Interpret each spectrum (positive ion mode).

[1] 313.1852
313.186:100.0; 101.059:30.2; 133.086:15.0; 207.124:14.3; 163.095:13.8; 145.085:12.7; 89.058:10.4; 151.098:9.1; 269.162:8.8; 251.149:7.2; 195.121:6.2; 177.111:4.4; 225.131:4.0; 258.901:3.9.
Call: Likely formula C13H28O8 ([M+H]+, ion C13H29O8+). Likely class: Glycerolipids. Confidence 0.96. Retention time: 2.0 min.
Chance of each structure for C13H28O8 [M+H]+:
  OCCOCCOCCOCC(O)COCCOCCO (in silico) (0.10)
  pentaerythritol ethoxylate (3/4 EO/OH), OCCOCC(COCCO)(COCCO)COCCO (0.06)
  OCCOCCOCCOCCOCC(O)COCCO (in silico) (0.03)
  not listed (0.81)
Peak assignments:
  89.058: C4H9O2+
  101.059: C5H9O2+
  133.086: C6H13O3+
  145.085: C7H13O3+
  151.098: C6H15O4+
  163.095: C7H15O4+
  177.111: C8H17O4+
  195.121: C8H19O5+
  207.124: C9H19O5+
  251.149: C11H23O6+ (C2H6O2 lost)
  269.162: C11H25O7+ (C2H4O lost)
  313.186: C13H29O8+ precursor

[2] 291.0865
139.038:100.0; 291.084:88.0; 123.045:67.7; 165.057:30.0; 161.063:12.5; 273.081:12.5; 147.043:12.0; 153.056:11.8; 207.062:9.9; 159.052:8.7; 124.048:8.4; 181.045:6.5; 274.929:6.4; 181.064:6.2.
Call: C15H14O6, [M+H]+: epicatechin or an isomer (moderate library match). Oc1cc(O)c2c(c1)OC(c1ccc(O)c(O)c1)C(O)C2 The isomer 3`,4,4`,5,7-Pentahydroxyflavan (Oc1cc(O)c2c(c1)OC(c1ccc(O)c(O)c1)CC2O) fits about as well. Retention time: 2.1 min.
Peak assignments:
  123.045: C7H7O2+
  139.038: C7H7O3+
  147.043: C9H7O2+
  153.056: C8H9O3+
  165.057: C9H9O3+
  291.084: C15H15O6+ precursor

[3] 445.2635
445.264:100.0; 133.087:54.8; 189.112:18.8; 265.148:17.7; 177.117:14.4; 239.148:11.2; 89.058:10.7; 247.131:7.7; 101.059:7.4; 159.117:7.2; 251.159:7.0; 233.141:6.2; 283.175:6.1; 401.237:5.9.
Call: Likely formula C19H40O11 ([M+H]+, ion C19H41O11+). Confidence 0.92. Retention time: 2.5 min.
Peak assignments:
  89.058: C4H9O2+
  101.059: C5H9O2+
  133.087: C6H13O3+
  159.117: C12H15+
  189.112: C9H17O4+
  233.141: C11H21O5+
  239.148: C10H23O6+
  283.175: C12H27O7+
  401.237: C17H37O10+ (C2H4O lost)
  445.264: C19H41O11+ precursor

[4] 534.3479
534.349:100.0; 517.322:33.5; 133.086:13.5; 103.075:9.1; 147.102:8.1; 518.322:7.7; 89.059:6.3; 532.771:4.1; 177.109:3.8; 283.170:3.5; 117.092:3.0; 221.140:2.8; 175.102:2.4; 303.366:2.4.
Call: Composition C23H52NO12+; not identified further. Likely class: Organooxygen compounds. Confidence 0.97. Retention time: 3.1 min.
Peak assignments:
  89.059: C4H9O2+
  103.075: C5H11O2+
  117.092: C6H13O2+
  133.086: C6H13O3+
  147.102: C7H15O3+
  221.140: C10H21O5+
  283.170: C19H23O2+
  517.322: C23H49O12+ (NH3 lost)
  518.322: C22H48NO12+ (CH4 lost)
  534.349: C23H52NO12+ precursor

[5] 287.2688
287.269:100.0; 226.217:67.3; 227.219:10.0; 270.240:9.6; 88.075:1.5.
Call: Likely formula C16H34N2O2 ([M+H]+, ion C16H35N2O2+). Confidence 0.99. Retention time: 4.5 min.
Chance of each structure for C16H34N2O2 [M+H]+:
  N-[2-(2-hydroxyethylamino)ethyl]dodecanamide, CCCCCCCCCCCC(=O)NCCNCCO (0.47)
  N-(2-aminoethyl)-N-(2-hydroxyethyl)dodecanamide, CCCCCCCCCCCC(=O)N(CCN)CCO (0.05)
  not listed (0.48)
Peak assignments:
  226.217: C14H28NO+ (C2H7NO lost)
  270.240: C16H32NO2+ (NH3 lost)
  287.269: C16H35N2O2+ precursor

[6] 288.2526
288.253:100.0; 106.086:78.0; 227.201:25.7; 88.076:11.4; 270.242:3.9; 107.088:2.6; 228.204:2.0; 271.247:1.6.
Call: Composition C16H34NO3+; not identified further. Confidence 1.00. Retention time: 5.2 min.
Peak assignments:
  88.076: C4H10NO+
  106.086: C4H12NO2+
  227.201: C14H27O2+ (C2H7NO lost)
  270.242: C16H32NO2+ (H2O lost)
  288.253: C16H34NO3+ precursor

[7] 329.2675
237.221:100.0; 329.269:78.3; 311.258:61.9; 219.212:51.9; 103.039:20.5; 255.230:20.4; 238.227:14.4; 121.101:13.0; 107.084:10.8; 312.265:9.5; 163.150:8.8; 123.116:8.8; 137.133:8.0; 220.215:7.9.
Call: Composition C19H37O4+; not identified further. Confidence 1.00. Retention time: 6.7 min.
Peak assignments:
  103.039: C4H7O3+
  107.084: C8H11+
  121.101: C9H13+
  123.116: C9H15+
  137.133: C10H17+
  219.212: C16H27+
  237.221: C16H29O+ (C3H8O3 lost)
  255.230: C16H31O2+ (C3H6O2 lost)
  311.258: C19H35O3+ (H2O lost)
  329.269: C19H37O4+ precursor

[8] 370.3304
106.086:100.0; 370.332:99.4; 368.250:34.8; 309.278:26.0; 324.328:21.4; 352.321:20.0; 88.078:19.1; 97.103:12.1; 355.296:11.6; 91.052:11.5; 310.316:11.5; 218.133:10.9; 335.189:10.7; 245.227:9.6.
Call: Composition C22H44NO3+; not identified further. Confidence 0.94. Retention time: 6.8 min.
Peak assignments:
  97.103: C7H13+
  106.086: C4H12NO2+
  309.278: C20H37O2+ (C2H7NO lost)
  324.328: C21H42NO+ (CH2O2 lost)
  352.321: C22H42NO2+ (H2O lost)
  370.332: C22H44NO3+ precursor

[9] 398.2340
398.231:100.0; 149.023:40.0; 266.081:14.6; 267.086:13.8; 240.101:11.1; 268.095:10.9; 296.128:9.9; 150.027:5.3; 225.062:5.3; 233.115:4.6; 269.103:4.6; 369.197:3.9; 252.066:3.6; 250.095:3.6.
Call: [M+H]+ of C24H31NO4. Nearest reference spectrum Diethylamino hydroxybenzoyl hexyl benzoate, CCCCCCOC(=O)c1ccccc1C(=O)c1ccc(N(CC)CC)cc1O; the fit is partial, so an isomer is as likely. Retention time: 7.0 min.
Peak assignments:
  149.023: C8H5O3+
  240.101: C15H14NO2+
  268.095: C16H14NO3+
  296.128: C18H18NO3+
  398.231: C24H32NO4+ precursor

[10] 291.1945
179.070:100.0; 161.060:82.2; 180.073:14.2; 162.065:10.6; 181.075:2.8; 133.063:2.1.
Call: [M+H]+ of C18H26O3: Octinoxate, CCCCC(CC)COC(=O)C=Cc1ccc(OC)cc1. Likely class: Cinnamic acids and derivatives. Confidence 1.00. Retention time: 7.2 min.
Chance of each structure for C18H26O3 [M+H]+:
  Octinoxate, CCCCC(CC)COC(=O)C=Cc1ccc(OC)cc1 (1.00)
  not listed (0.00)
Peak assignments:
  161.060: C10H9O2+
  179.070: C10H11O3+

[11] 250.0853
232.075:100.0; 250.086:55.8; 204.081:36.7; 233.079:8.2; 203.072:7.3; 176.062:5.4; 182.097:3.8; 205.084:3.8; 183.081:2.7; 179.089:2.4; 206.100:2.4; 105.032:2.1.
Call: Composition C16H12NO2+; not identified further. May be an in-source fragment. Confidence 1.00. Retention time: 7.3 min.
Peak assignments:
  204.081: C15H10N+ (CH2O2 lost)
  232.075: C16H10NO+ (H2O lost)
  250.086: C16H12NO2+ precursor

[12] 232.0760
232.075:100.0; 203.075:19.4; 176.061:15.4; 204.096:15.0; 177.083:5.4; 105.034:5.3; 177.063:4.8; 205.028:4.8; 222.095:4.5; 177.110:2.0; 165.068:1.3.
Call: Composition C16H10NO+; not identified further. May be an in-source fragment. Confidence 0.92. Retention time: 7.3 min.
Peak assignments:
  105.034: C7H5O+
  232.075: C16H10NO+ precursor

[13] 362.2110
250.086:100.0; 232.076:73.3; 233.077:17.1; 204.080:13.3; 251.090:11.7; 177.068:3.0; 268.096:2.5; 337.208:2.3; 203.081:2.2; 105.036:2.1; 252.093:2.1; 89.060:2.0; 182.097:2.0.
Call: Tentative: Octocrylene (C24H27NO2, [M+H]+), CCCCC(CC)COC(=O)C(C#N)=C(c1ccccc1)c1ccccc1, or a close isomer. Retention time: 7.3 min.
Peak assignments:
  182.097: C13H12N+
  204.080: C15H10N+
  232.076: C16H10NO+
  250.086: C16H12NO2+

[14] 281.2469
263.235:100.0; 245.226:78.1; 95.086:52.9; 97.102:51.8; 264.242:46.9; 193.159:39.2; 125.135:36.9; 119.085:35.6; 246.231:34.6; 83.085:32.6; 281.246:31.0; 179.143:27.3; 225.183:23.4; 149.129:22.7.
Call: Composition C18H33O2+; not identified further. Confidence 1.00. Retention time: 7.3 min.
Peak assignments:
  83.085: C6H11+
  95.086: C7H11+
  97.102: C7H13+
  119.085: C9H11+
  179.143: C12H19O+
  193.159: C13H21O+ (C5H12O lost)
  225.183: C14H25O2+ (C4H8 lost)
  245.226: C18H29+ (2 H2O lost)
  263.235: C18H31O+ (H2O lost)
  281.246: C18H33O2+ precursor

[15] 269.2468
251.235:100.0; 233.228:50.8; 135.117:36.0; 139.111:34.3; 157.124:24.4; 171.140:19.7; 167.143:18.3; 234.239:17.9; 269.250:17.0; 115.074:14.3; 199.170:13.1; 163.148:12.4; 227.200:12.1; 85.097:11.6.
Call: Composition C17H33O2+; not identified further. Confidence 0.99. Retention time: 7.4 min.
Peak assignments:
  115.074: C6H11O2+
  135.117: C10H15+
  139.111: C9H15O+
  157.124: C9H17O2+
  167.143: C11H19O+
  199.170: C12H23O2+ (C5H10 lost)
  227.200: C14H27O2+ (C3H6 lost)
  233.228: C17H29+ (2 H2O lost)
  251.235: C17H31O+ (H2O lost)
  269.250: C17H33O2+ precursor

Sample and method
Organism or sample type: Homo sapiens
Mass spectrometer: maXis
Method: C18 reverse phase, ESI positive, maXis
Clinical group: healthy
Material: facial skin swab
Extract: ethanol-water 1:1
Study: Shiseido skin samples
MassIVE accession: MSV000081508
